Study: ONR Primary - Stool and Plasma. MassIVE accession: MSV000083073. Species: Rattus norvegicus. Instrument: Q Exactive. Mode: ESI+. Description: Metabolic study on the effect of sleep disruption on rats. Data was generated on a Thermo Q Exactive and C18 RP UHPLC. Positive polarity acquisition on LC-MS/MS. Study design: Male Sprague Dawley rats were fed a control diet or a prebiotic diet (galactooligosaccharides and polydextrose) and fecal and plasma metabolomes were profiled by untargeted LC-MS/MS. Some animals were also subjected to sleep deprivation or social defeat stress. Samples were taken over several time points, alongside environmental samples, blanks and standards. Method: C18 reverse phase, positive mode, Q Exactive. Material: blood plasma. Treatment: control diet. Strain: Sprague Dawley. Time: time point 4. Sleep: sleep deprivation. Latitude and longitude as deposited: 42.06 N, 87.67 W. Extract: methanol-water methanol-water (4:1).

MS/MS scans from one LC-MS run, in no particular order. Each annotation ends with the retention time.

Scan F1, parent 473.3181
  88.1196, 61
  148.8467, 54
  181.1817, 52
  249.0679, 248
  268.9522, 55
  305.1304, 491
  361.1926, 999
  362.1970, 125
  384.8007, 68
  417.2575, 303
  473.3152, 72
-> Ion C29H46O3P+, likely [M+H]+ of C29H45O3P; structure open. Likely class: Benzene and substituted derivatives. Observed at 9.1 min.
Fragment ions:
- 473.3152 C29H46O3P+ (precursor)
- 361.1926 C21H30O3P+ (C8H16 lost)
- 305.1304 C17H22O3P+ (C12H24 lost)
- 249.0679 C13H14O3P+
Chance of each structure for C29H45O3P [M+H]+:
- CC(C)(C)c1ccc(OP(C)(=O)Oc2ccc(C(C)(C)C)cc2C(C)(C)C)c(C(C)(C)C)c1, p=0.25
- bis(2,4-ditert-butylphenyl) methyl phosphite, COP(Oc1ccc(C(C)(C)C)cc1C(C)(C)C)Oc1ccc(C(C)(C)C)cc1C(C)(C)C, p=0.14
- Cc1cc(C(C)(C)C)c(OP(O)Oc2ccc(C(C)(C)C)cc2C(C)(C)C)c(C(C)(C)C)c1, p=0.11
- not listed, p=0.50

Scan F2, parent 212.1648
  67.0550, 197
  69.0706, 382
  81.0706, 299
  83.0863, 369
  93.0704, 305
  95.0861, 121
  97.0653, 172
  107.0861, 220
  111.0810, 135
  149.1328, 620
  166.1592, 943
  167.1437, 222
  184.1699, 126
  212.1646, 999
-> Ion formula C12H22NO2+; adduct and structure open. Observed at 4.0 min.
Fragment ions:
- 212.1646 C12H22NO2+ (precursor)
- 184.1699 C11H22NO+ (CO lost)
- 167.1437 C11H19O+ (CH3NO lost)
- 166.1592 C11H20N+ (CH2O2 lost)
- 149.1328 C11H17+ (CH5NO2 lost)
- 111.0810 C7H11O+ (C5H11NO lost)
- 107.0861 C8H11+ (C4H11NO2 lost)
- 97.0653 C6H9O+ (C6H13NO lost)
- 95.0861 C7H11+ (C5H11NO2 lost)
- 93.0704 C7H9+ (C5H13NO2 lost)
- 83.0863 C6H11+ (C6H11NO2 lost)
- 81.0706 C6H9+ (C6H13NO2 lost)
- 69.0706 C5H9+ (C7H13NO2 lost)
- 67.0550 C5H7+ (C7H15NO2 lost)
Chance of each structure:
- azacyclotridecane-2,13-dione, O=C1CCCCCCCCCCC(=O)N1 as [M+H]+, p=0.16
- 12-amino-12-oxododecanoic acid, NC(=O)CCCCCCCCCCC(=O)O as [M+H-H2O]+ (in silico), p=0.09
- not listed, p=0.75

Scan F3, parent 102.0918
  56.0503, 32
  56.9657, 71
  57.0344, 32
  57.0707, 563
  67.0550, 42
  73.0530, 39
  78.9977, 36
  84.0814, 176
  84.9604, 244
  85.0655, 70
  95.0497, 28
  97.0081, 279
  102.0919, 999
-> Ion formula C5H12NO+; adduct and structure open. Observed at 0.7 min.
Fragment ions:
- 102.0919 C5H12NO+ (precursor)
- 85.0655 C5H9O+ (NH3 lost)
- 84.0814 C5H10N+ (H2O lost)
- 67.0550 C5H7+ (H2O + NH3 lost)
- 57.0707 C4H9+ (CH3NO lost)
- 57.0344 C3H5O+ (C2H7N lost)
- 56.0503 C3H6N+ (C2H6O lost)

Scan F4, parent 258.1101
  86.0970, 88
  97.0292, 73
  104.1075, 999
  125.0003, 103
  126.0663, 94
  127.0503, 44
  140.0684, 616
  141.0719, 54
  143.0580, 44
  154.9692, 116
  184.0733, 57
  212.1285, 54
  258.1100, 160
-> Ion formula C8H21NO6P+; adduct and structure open. Likely class: Glycerophospholipids. Observed at 0.4 min.
Fragment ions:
- 258.1100 C8H21NO6P+ (precursor)
- 184.0733 C5H15NO4P+ (C3H6O2 lost)
- 125.0003 C2H6O4P+ (C6H15NO2 lost)
- 104.1075 C5H14NO+ (C3H7O5P lost)
- 97.0292 C5H5O2+ (C3H16NO4P lost)
- 86.0970 C5H12N+ (C3H9O6P lost)

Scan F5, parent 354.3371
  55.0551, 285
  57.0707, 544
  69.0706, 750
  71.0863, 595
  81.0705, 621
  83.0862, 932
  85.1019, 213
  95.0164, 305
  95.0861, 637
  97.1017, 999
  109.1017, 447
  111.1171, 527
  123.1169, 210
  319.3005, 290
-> Ion formula C22H44NO2+; adduct and structure open. Observed at 7.9 min.
Fragment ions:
- 319.3005 C22H39O+ (H2O + NH3 lost)
- 123.1169 C9H15+
- 111.1171 C8H15+
- 109.1017 C8H13+
- 97.1017 C7H13+
- 95.0861 C7H11+
- 85.1019 C6H13+
- 83.0862 C6H11+
- 81.0705 C6H9+
- 71.0863 C5H11+
- 69.0706 C5H9+
- 57.0707 C4H9+
- 55.0551 C4H7+

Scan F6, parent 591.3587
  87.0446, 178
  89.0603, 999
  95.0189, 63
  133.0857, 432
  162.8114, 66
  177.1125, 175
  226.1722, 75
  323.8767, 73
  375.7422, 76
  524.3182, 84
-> [M+H]+ of C26H54O14: HO-PEG13-OH, OCCOCCOCCOCCOCCOCCOCCOCCOCCOCCOCCOCCOCCO. Likely class: Organooxygen compounds. Observed at 3.1 min.
Fragment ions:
- 177.1125 C8H17O4+ (piece *CCOCCOCCOCCO)
- 133.0857 C6H13O3+ (piece *CCOCCOCCO)
- 89.0603 C4H9O2+ (piece *CCOCCO)
- 87.0446 C4H7O2+
Chance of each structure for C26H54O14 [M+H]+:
- HO-PEG13-OH, OCCOCCOCCOCCOCCOCCOCCOCCOCCOCCOCCOCCOCCO, p=0.94
- not listed, p=0.06

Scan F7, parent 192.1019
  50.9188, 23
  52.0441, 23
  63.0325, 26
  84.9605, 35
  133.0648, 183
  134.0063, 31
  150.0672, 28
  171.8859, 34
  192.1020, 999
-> Ion formula C11H14NO2+; adduct and structure open. Observed at 2.2 min.
Fragment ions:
- 192.1020 C11H14NO2+ (precursor)
- 150.0672 C9H10O2+•
- 133.0648 C9H9O+ (C2H5NO lost)

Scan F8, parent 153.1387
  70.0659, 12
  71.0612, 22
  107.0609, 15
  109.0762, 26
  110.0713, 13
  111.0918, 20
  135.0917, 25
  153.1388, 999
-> Ion formula C9H17N2+; adduct and structure open. Observed at 11.8 min.
Fragment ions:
- 153.1388 C9H17N2+ (precursor)
- 111.0918 C6H11N2+ (C3H6 lost)
- 109.0762 C6H9N2+ (C3H8 lost)
- 71.0612 C3H7N2+ (C6H10 lost)
- 70.0659 C4H8N+ (C5H9N lost)

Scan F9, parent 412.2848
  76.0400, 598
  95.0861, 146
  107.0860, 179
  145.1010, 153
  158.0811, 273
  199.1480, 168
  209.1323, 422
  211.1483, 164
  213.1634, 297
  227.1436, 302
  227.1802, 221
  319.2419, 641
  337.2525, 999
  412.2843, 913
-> Ion C26H38NO3+, likely [M+H-2H2O]+ of C26H41NO5; structure open. Likely class: Steroids and steroid derivatives. Observed at 4.5 min.
Fragment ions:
- 412.2843 C26H38NO3+ (precursor)
- 337.2525 C24H33O+ (C2H5NO2 lost)
- 319.2419 C24H31+ (C2H7NO3 lost)
- 227.1802 C17H23+ (C9H15NO3 lost)
- 227.1436 C16H19O+ (C10H19NO2 lost)
- 213.1634 C16H21+ (C10H17NO3 lost)
- 211.1483 C16H19+
- 209.1323 C16H17+
- 199.1480 C15H19+
- 158.0811 C7H12NO3+
- 145.1010 C11H13+
- 107.0860 C8H11+
- 95.0861 C7H11+
- 76.0400 C2H6NO2+

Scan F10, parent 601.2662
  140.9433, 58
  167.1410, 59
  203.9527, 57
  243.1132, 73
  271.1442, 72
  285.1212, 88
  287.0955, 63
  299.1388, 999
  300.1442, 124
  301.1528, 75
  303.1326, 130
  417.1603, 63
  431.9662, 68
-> Ion C33H37N4O7+, likely [M+H]+ of C33H36N4O7; structure open. Likely class: Tetrapyrroles and derivatives. Observed at 4.9 min.
Fragment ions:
- 303.1326 C13H21NO7+•
- 299.1388 C17H19N2O3+
- 271.1442 C16H19N2O2+
- 243.1132 C14H15N2O2+

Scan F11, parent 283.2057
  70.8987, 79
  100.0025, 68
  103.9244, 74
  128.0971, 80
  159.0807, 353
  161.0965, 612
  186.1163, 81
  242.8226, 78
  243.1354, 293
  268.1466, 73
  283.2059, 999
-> Ion formula C20H27O+; adduct and structure open. May be an in-source fragment. Observed at 6.2 min.
Fragment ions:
- 283.2059 C20H27O+ (precursor)
- 161.0965 C11H13O+ (C9H14 lost)
- 159.0807 C11H11O+ (C9H16 lost)

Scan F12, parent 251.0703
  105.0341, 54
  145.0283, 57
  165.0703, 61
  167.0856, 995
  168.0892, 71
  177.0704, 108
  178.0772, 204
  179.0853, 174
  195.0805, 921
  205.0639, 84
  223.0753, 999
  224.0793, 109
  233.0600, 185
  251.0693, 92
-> Ion formula C16H11O3+; adduct and structure open. Observed at 6.3 min.
Fragment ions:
- 251.0693 C16H11O3+ (precursor)
- 233.0600 C16H9O2+ (H2O lost)
- 223.0753 C15H11O2+ (CO lost)
- 195.0805 C14H11O+ (C2O2 lost)
- 179.0853 C14H11+ (C2O3 lost)
- 178.0772 C14H10+•
- 177.0704 C14H9+ (C2H2O3 lost)
- 167.0856 C13H11+ (C3O3 lost)
- 165.0703 C13H9+ (C3H2O3 lost)
- 145.0283 C9H5O2+ (C7H6O lost)
- 105.0341 C7H5O+ (C9H6O2 lost)

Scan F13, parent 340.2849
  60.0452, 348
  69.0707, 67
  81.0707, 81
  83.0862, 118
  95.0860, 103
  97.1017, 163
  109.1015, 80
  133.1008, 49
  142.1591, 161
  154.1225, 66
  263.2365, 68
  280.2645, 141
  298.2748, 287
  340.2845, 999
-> Ion formula C20H38NO3+; adduct and structure open. Observed at 7.2 min.
Fragment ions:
- 340.2845 C20H38NO3+ (precursor)
- 298.2748 C18H36NO2+ (C2H2O lost)
- 280.2645 C18H34NO+ (C2H4O2 lost)
- 154.1225 C9H16NO+ (C11H22O2 lost)
- 142.1591 C9H20N+ (C11H18O3 lost)
- 133.1008 C10H13+
- 109.1015 C8H13+
- 97.1017 C7H13+
- 95.0860 C7H11+
- 83.0862 C6H11+
- 81.0707 C6H9+
- 69.0707 C5H9+
- 60.0452 C2H6NO+
